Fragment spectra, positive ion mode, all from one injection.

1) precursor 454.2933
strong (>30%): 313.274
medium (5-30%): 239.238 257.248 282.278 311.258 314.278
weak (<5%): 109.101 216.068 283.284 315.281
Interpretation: LPE 16:0, C21H44NO7P, [M+H]+; lysophosphatidylethanolamine by its class-specific fragments. Observed at 343 s.

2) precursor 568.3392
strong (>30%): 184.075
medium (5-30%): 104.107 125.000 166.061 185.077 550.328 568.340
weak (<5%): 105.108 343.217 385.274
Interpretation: Peaks explained: 125.000 C2H6O4P+, 104.107 C5H14NO+. Level 3: LPC 22:6 | C30H50NO7P | [M+H]+. The chain is known only by its carbons and double bonds. Observed at 347 s.

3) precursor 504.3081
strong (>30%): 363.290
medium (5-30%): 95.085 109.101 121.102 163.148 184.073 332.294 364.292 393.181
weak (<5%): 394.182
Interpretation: Assigned ions: 363.290 C23H39O3+, 332.294 C22H38NO+, 184.073 C5H15NO4P+, 163.148 C12H19+, 121.102 C9H13+, 109.101 C8H13+. Composition C25H47NO7P+; not identified further. Observed at 351 s.

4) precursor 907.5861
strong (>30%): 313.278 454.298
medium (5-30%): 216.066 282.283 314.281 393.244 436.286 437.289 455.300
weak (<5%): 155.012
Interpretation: Composition C42H89N2O14P2+; not identified further. Class: Glycerophospholipids. Observed at 353 s.

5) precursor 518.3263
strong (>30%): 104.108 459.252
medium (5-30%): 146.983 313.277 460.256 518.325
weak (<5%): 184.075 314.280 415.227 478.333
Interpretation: Assigned ions: 478.333 C24H49NO6P+, 459.252 C21H41NaO7P+, 104.108 C5H14NO+. [M+Na]+ of LPC 16:0, C24H50NO7P. Observed at 355 s.

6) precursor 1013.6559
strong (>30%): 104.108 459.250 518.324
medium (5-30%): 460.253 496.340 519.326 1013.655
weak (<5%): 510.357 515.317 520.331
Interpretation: Composition C48H100N2NaO14P2+; not identified further. Observed at 357 s.

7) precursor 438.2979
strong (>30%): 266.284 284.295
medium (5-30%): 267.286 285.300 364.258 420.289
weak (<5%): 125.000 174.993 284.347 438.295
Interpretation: Fragments: 284.295 C18H38NO+, 266.284 C18H36N+. Tentative: LPE O-16:1 (C21H44NO6P, [M+H]+). Double-bond position and branching are not determined. Belongs to ether lysophosphatidylethanolamine. Observed at 359 s.

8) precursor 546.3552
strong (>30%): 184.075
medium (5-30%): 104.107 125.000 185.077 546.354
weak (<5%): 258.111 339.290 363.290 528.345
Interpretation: Main product ions: 528.345 C28H51NO6P+, 125.000 C2H6O4P+, 104.107 C5H14NO+. lysophosphatidylcholine; LPC 20:3; C28H52NO7P; [M+H]+. Observed at 362 s.

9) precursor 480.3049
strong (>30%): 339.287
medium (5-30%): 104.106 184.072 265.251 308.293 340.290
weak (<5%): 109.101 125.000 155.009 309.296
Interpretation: Main product ions: 339.287 C21H39O3+, 308.293 C20H38NO+. Composition C23H47NO7P+; not identified further. Observed at 366 s.

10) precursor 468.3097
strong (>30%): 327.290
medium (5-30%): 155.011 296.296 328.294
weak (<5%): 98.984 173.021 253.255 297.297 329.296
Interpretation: Assigned ions: 327.290 C20H39O3+, 296.296 C19H38NO+, 155.011 C3H8O5P+. lysophosphatidylethanolamine; LPE 17:0; C22H46NO7P; [M+H]+. The spectrum gives chain length, not branching or attachment site. Observed at 379 s.

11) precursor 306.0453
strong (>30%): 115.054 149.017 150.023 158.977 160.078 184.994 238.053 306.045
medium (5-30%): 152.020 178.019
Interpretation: Fragments: 184.994 C9H7Cl2+, 158.977 C7H5Cl2+, 149.017 C9H6Cl+, 115.054 C9H7+. C16H14Cl2NO+; most likely C16H13Cl2NO as [M+H]+. No structure assigned. Observed at 381 s.
Structure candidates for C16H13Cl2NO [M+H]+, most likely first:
  ON=C1CCC(c2ccc(Cl)c(Cl)c2)c2ccccc21 30%
  O=C1CCC(c2ccc(Cl)c(Cl)c2)c2ccccc2N1 4%
  something else 66%

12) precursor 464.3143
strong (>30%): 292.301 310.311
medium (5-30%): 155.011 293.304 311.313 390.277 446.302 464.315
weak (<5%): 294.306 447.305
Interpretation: Losses: H2O (water) to 446.302, C3H6O2 (methyl acetate or propionic acid) to 390.277. [M+H]+ of LPE O-18:2, C23H46NO6P; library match, given at the level the spectrum supports. The chain is known only by its carbons and double bonds. Belongs to ether lysophosphatidylethanolamine. Observed at 383 s.

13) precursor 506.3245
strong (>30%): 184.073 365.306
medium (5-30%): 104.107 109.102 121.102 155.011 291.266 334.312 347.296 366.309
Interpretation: Fragment formulas: 365.306 C23H41O3+, 184.073 C5H15NO4P+. Composition C25H49NO7P+; not identified further. Class: Glycerophospholipids. Observed at 385 s.

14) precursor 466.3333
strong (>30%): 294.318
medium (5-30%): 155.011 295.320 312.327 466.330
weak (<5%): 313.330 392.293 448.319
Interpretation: Fragment formulas: 448.319 C23H47NO5P+, 392.293 C20H43NO4P+, 312.327 C20H42NO+, 294.318 C20H40N+. Composition C23H49NO6P+; not identified further. Class: Glycerophospholipids. Observed at 423 s.

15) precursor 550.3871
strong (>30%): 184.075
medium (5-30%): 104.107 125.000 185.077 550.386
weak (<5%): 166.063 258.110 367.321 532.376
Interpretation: Assigned ions: 125.000 C2H6O4P+, 104.107 C5H14NO+. Level 3: LPC 20:1 | C28H56NO7P | [M+H]+. The chain is known only by its carbons and double bonds. Observed at 423 s.

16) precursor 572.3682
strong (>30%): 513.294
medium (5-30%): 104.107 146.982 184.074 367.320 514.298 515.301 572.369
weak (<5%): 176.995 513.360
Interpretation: Main product ions: 513.294 C25H47NaO7P+, 146.982 C2H5NaO4P+, 104.107 C5H14NO+. C28H56NNaO7P+; most likely C28H56NO7P as [M+Na]+. No structure assigned. Class: Glycerophospholipids. Observed at 424 s.

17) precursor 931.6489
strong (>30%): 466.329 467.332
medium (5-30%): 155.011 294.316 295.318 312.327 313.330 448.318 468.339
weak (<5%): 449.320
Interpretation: Composition C46H97N2O12P2+; not identified further. Observed at 425 s.

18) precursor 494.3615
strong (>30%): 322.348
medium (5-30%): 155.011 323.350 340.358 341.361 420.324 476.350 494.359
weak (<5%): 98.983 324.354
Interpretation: Fragments: 340.358 C22H46NO+, 322.348 C22H44N+, 155.011 C3H8O5P+. Lipid LPE O-20:1 (C25H52NO6P, [M+H]+), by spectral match. Double-bond position and branching are not determined. Observed at 479 s.

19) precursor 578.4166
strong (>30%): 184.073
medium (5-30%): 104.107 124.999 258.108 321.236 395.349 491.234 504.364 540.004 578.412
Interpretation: Peaks explained: 395.349 C25H47O3+, 184.073 C5H15NO4P+, 104.107 C5H14NO+. LPC 22:1, C30H60NO7P, [M+H]+; lysophosphatidylcholine by its class-specific fragments. Double-bond position and branching are not determined. Observed at 480 s.

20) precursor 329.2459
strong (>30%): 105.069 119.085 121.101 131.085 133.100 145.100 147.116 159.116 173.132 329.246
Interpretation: Peaks explained: 173.132 C13H17+, 147.116 C11H15+, 145.100 C11H13+, 133.100 C10H13+, 131.085 C10H11+, 119.085 C9H11+. Tentative: FA 22:6 (C22H32O2, [M+H]+). Double-bond position and branching are not determined. Observed at 514 s.

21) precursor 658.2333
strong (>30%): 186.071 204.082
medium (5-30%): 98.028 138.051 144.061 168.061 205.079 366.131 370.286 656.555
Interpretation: Composition C29H40NO16+; not identified further. Observed at 694 s.

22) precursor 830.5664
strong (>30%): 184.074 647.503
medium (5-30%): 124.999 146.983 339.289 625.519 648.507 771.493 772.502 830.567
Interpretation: Composition C46H82NNaO8P+; not identified further. Class: Glycerophospholipids. Observed at 740 s.

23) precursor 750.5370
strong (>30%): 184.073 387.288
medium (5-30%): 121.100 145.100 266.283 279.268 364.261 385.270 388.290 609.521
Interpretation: Assigned ions: 387.288 C25H39O3+, 184.073 C5H15NO4P+. Composition C43H77NO7P+; not identified further. Class: Glycerophospholipids. Observed at 741 s.

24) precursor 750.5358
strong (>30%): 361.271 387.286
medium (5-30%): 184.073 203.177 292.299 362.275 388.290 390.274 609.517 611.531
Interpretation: Assigned ions: 390.274 C20H41NO4P+, 387.286 C25H39O3+, 361.271 C23H37O3+. Composition C43H77NO7P+; not identified further. Class: Glycerophospholipids. Observed at 747 s.

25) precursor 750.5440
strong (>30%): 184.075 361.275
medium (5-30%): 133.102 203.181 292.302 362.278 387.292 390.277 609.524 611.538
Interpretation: Fragment formulas: 387.292 C25H39O3+, 361.275 C23H37O3+, 203.181 C15H23+, 133.102 C10H13+. Composition C43H77NO7P+; not identified further. Class: Glycerophospholipids. Observed at 748 s.

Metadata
Species: Homo sapiens
Instrument: maXis
Preparation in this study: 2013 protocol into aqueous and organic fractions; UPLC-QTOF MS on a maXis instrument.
Method: organic extract, maXis
Material: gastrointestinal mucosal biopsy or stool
Study: Human dataset
